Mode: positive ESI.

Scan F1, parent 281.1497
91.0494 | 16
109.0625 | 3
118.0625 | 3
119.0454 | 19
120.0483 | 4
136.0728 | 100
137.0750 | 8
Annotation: [M+H]+ of C14H20N2O4: Tyrosyl-Valine, CC(C)C(NC(=O)C(N)Cc1ccc(O)cc1)C(=O)O, or an isomer much like it. Likely class: Carboxylic acids and derivatives. Eluted at 91 s.
Possible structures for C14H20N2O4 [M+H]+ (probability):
Tyrosyl-Valine, CC(C)C(NC(=O)C(N)Cc1ccc(O)cc1)C(=O)O: 0.98
none of these: 0.02
Annotated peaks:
91.0494 C2H7N2O2+
119.0454 C3H7N2O3+

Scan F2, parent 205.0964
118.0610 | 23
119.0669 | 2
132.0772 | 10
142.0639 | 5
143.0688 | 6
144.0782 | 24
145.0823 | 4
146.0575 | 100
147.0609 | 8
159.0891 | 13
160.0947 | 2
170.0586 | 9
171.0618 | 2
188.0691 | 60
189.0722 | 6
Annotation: C11H12N2O2, seen as [M+H]+. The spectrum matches Tryptophan, NC(Cc1c[nH]c2ccccc12)C(=O)O (MSI level 2). (Organoheterocyclic compounds / Indoles and derivatives). Eluted at 109 s.
Annotated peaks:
142.0639 C10H8N+ (loss of CH5NO2)
170.0586 C11H8NO+ (loss of H2O + NH3)
188.0691 C11H10NO2+ (loss of NH3)

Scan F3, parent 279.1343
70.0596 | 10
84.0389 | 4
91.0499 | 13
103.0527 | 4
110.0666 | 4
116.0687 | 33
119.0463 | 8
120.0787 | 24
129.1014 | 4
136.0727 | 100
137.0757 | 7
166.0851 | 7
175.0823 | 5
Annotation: [M+H]+ of C14H18N2O4: tyrosyl-proline, NC(Cc1ccc(O)cc1)C(=O)N1CCCC1C(=O)O, or an isomer much like it. Likely class: Carboxylic acids and derivatives. Eluted at 114 s.
Possible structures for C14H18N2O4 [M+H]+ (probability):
tyrosyl-proline, NC(Cc1ccc(O)cc1)C(=O)N1CCCC1C(=O)O: 0.93
none of these: 0.07
Annotated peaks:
91.0499 C2H7N2O2+
103.0527 C8H7+
119.0463 C3H7N2O3+
166.0851 C9H12NO2+

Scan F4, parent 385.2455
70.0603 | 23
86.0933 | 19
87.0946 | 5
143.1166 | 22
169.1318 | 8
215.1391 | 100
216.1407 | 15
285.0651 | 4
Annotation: Ion C18H33N4O5+, likely [M+H]+ of C18H32N4O5; structure open. Likely class: Polypeptides. Eluted at 217 s.
Possible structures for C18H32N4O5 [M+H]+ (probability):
CC(C)CC(NC(=O)CN)C(=O)N1CCCC1C(=O)NC(C(=O)O)C(C)C (in silico): 0.09
CCC(C)C(NC(=O)CN)C(=O)N1CCCC1C(=O)NC(C(=O)O)C(C)C (in silico): 0.08
none of these: 0.83
Annotated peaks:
143.1166 C7H15N2O+
169.1318 C9H17N2O+
215.1391 C10H19N2O3+

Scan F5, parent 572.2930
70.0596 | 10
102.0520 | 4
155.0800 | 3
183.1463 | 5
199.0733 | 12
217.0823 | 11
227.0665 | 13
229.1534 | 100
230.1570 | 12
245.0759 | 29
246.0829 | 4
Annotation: Composition C25H42N5O10+; not identified further. Eluted at 219 s.
Annotated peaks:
217.0823 C8H13N2O5+
227.0665 C9H11N2O5+
229.1534 C11H21N2O3+
245.0759 C9H13N2O6+

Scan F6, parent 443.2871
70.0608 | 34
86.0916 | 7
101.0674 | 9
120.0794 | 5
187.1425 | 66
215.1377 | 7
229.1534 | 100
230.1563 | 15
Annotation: Ion C21H39N4O6+, likely [M+H]+ of C21H38N4O6; structure open. Eluted at 236 s.
Possible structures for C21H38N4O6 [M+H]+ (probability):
CCC(C)C(NC(=O)C1CCCN1C(=O)C(NC(=O)C(N)C(C)O)C(C)CC)C(=O)O (in silico): 0.04
CCC(C)C(NC(=O)C(N)C(C)O)C(=O)N1CCCC1C(=O)NC(CC(C)C)C(=O)O (in silico): 0.04
CCC(C)C(N)C(=O)NC(C(=O)N1CCCC1C(=O)NC(CC(C)C)C(=O)O)C(C)O: 0.03
CCC(C)C(NC(=O)C1CCCN1C(=O)C(CC(C)C)NC(=O)C(N)C(C)O)C(=O)O (in silico): 0.03
none of these: 0.86
Annotated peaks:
120.0794 C8H10N+
187.1425 C9H19N2O2+
215.1377 C10H19N2O3+
229.1534 C11H21N2O3+

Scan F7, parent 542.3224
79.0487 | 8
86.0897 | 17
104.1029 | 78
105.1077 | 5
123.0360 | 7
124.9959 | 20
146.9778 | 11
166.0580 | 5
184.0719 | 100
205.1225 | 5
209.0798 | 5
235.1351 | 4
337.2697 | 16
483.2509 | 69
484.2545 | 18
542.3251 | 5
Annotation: Composition C26H50NNaO7P+; not identified further. Likely class: Glycerophospholipids. Eluted at 451 s.
Annotated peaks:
205.1225 C13H17O2+
483.2509 C23H41NaO7P+ (loss of C3H9N)
542.3251 precursor

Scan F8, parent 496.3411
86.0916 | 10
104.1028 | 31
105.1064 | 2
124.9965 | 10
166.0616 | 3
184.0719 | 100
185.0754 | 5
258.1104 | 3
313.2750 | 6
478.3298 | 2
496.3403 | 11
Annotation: [M+H]+ of LPC 16:0, C24H50NO7P; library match, given at the level the spectrum supports. Compound class: lysophosphatidylcholine. Eluted at 465 s.
Annotated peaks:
166.0616 C5H13NO3P+
184.0719 C5H15NO4P+
313.2750 C19H37O3+
478.3298 C24H49NO6P+ (loss of H2O)
496.3403 precursor

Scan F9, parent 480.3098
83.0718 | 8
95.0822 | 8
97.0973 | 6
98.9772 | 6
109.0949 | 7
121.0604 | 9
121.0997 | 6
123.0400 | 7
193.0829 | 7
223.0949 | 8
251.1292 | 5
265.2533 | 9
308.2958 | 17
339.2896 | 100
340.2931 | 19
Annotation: Lipid: LPE 18:1 (C23H46NO7P, [M+H]+). Eluted at 473 s.
Annotated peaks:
121.0997 C9H13+
223.0949 C12H15O4+
265.2533 C18H33O+
308.2958 C20H38NO+
339.2896 C21H39O3+

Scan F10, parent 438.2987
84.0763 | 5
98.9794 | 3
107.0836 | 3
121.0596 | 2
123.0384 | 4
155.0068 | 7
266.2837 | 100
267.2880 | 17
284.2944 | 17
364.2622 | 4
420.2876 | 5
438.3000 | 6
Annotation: Ion C21H45NO6P+, likely [M+H]+ of C21H44NO6P; structure open. Likely class: Glycerophospholipids. Eluted at 475 s.
Annotated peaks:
266.2837 C18H36N+
284.2944 C18H38NO+
364.2622 C18H39NO4P+ (loss of C3H6O2)
420.2876 C21H43NO5P+ (loss of H2O)
438.3000 precursor

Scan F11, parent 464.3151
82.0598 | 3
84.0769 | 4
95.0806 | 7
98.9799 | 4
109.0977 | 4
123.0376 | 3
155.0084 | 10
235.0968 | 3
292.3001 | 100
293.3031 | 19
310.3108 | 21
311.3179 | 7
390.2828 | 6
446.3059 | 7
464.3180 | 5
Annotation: Lipid LPE O-18:2 (C23H46NO6P, [M+H]+), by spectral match. Class: ether lysophosphatidylethanolamine. Eluted at 486 s.
Annotated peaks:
292.3001 C20H38N+
310.3108 C20H40NO+
446.3059 C23H45NO5P+ (loss of H2O)

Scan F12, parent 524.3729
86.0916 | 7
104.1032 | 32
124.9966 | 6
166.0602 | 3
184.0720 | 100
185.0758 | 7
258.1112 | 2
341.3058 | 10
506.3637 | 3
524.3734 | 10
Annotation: Lipid LPC 18:0 (C26H54NO7P, [M+H]+), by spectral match. Compound class: lysophosphatidylcholine. Eluted at 510 s.
Annotated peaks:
184.0720 C5H15NO4P+
341.3058 C21H41O3+
506.3637 C26H53NO6P+ (loss of H2O)
524.3734 precursor

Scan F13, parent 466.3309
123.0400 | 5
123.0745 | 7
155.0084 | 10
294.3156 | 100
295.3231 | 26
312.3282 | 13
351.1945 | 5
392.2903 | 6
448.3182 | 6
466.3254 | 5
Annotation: Ion C23H49NO6P+, likely [M+H]+ of C23H48NO6P; structure open. Likely class: Glycerophospholipids. Eluted at 520 s.
Possible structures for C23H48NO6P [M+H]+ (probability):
CCCCCCCCC=CCCCCCCCCNCCOP(=O)(O)OCC(O)CO (in silico): 0.09
none of these: 0.91
Annotated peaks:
294.3156 C20H40N+
312.3282 C20H42NO+
351.1945 C16H32O6P+
392.2903 C20H43NO4P+ (loss of C3H6O2)
448.3182 C23H47NO5P+ (loss of H2O)
466.3254 precursor

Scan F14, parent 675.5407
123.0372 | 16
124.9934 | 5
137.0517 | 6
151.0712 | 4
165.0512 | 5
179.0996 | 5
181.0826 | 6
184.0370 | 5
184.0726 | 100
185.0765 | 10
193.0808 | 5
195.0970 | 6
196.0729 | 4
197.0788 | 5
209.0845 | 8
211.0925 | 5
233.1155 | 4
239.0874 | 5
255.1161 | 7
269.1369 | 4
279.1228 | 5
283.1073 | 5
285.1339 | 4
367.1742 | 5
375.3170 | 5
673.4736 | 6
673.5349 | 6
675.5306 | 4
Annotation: Lipid: SM 32:1;O2 (C37H75N2O6P, [M+H]+). Eluted at 662 s.
Annotated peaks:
184.0370 C4H11NO5P+
184.0726 C5H15NO4P+
233.1155 C14H17O3+

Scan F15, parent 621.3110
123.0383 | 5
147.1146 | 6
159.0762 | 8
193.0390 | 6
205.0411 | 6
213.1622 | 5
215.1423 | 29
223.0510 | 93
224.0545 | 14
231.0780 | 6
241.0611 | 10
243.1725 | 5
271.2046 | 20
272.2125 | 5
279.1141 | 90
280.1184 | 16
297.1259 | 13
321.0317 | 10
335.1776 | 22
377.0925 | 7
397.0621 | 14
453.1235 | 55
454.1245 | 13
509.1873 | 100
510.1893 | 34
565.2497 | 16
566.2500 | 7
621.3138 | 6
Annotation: Ion C33H51O7P2+, likely [M+H]+ of C33H50O7P2; structure open. Likely class: Benzene and substituted derivatives. Eluted at 667 s.
Possible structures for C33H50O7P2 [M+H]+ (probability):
CC(C)(C)c1ccc(OP2OCC3(CO2)COP(=O)(Oc2ccc(C(C)(C)C)cc2C(C)(C)C)OC3)c(C(C)(C)C)c1: 0.30
CC(C)(C)c1ccc(OP2(=O)OCC3(CO2)COP(=O)(c2ccc(C(C)(C)C)cc2C(C)(C)C)OC3)c(C(C)(C)C)c1 (in silico): 0.04
none of these: 0.66
Annotated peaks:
213.1622 C16H21+
215.1423 C15H19O+
223.0510 C11H12O3P+
241.0611 C11H14O4P+
243.1725 C17H23O+
271.2046 C19H27O+
377.0925 C15H23O7P2+
397.0621 C17H19O7P2+
453.1235 C21H27O7P2+
509.1873 C25H35O7P2+
565.2497 C29H43O7P2+ (loss of C4H8)
621.3138 precursor

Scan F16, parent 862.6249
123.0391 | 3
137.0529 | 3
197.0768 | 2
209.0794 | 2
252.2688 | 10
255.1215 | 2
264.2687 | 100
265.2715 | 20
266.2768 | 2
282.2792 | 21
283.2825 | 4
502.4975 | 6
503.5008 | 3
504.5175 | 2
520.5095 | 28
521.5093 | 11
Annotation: C46H87NO13, seen as [M+H]+: Hex2Cer 18:1;O2/16:0. Class: dihexosylceramide. Eluted at 686 s.
Annotated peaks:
252.2688 C17H34N+
264.2687 C18H34N+
282.2792 C18H36NO+
502.4975 C34H64NO+
520.5095 C34H66NO2+

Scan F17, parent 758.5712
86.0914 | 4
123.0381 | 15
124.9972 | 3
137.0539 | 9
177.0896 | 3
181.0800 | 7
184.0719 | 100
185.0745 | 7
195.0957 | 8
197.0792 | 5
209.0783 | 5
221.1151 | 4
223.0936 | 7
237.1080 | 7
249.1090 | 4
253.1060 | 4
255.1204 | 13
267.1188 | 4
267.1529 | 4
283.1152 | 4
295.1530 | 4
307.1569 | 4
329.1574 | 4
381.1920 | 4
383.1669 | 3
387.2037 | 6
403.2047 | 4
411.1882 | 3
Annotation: [M+H]+ of PC 34:2, C42H80NO8P (rule-based lipid annotation). Only the total of carbons and double bonds is known. Eluted at 725 s.
Annotated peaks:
184.0719 C5H15NO4P+
197.0792 C10H13O4+
209.0783 C11H13O4+
255.1204 C13H19O5+

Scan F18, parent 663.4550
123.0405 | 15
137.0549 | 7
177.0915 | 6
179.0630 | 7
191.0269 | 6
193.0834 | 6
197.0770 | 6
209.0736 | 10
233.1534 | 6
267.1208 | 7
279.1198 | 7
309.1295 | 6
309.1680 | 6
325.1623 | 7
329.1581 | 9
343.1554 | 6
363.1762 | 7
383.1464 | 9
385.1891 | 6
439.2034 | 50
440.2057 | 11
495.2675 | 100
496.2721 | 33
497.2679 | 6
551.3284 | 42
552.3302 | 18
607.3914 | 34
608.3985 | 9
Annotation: Level 3: C42H63O4P | [M+H]+ | Tris(2,4-di-tert-butylphenyl)phosphate or isomer | CC(C)(C)c1ccc(OP(=O)(Oc2ccc(C(C)(C)C)cc2C(C)(C)C)Oc2ccc(C(C)(C)C)cc2C(C)(C)C)c(C(C)(C)C)c1. Class: Organic phosphoric acids and derivatives. Eluted at 824 s.
Annotated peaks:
439.2034 C26H32O4P+
495.2675 C30H40O4P+
551.3284 C34H48O4P+
607.3914 C38H56O4P+ (loss of C4H8)

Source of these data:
Source: Homo sapiens
Instrument: maXis
Preparation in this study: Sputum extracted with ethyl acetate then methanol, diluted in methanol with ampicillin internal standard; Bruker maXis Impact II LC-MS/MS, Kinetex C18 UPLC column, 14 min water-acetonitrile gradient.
Sample: extract: ethyl acetate and methanol; material: sputum; clinical group: cystic fibrosis; method: Bruker maXis Impact II, C18 reversed-phase LC-MS/MS
Title: Longitudinal CF Sputum Samples
